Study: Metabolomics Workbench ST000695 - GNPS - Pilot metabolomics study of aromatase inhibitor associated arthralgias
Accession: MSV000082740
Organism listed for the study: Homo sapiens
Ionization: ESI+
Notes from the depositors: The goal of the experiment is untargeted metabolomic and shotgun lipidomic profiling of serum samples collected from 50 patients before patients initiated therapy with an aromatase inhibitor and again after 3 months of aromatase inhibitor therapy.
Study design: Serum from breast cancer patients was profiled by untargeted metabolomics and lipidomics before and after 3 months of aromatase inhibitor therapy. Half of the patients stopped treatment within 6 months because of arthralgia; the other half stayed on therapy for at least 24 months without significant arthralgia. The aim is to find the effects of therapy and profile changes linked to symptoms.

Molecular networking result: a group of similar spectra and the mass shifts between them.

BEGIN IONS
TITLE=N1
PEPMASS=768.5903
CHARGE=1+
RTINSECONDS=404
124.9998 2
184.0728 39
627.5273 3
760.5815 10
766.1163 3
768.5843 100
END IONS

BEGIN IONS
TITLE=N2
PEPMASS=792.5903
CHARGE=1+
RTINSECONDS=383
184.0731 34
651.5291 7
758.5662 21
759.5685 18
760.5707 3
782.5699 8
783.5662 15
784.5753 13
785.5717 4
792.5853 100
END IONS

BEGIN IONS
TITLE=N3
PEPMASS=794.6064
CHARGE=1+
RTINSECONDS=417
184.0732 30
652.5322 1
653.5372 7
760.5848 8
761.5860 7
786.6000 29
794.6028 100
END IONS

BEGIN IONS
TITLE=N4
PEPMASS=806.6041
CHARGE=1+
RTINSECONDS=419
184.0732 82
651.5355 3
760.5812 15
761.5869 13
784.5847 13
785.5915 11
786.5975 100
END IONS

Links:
N3 = N1 +C2H2 (26.0162)
N4 = N3 +C (11.9977)
N3 = N2 +H2 (2.0162)

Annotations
N1: [M+H]+ of PC O-36:4, C44H82NO7P (rule-based lipid annotation).
N3: Level 3: PC O-38:5 | C46H84NO7P | [M+H]+.
N4: The ion is best explained as C47H85NO7P+.
N2: ether phosphatidylcholine; PC O-38:6; C46H82NO7P; [M+H]+.
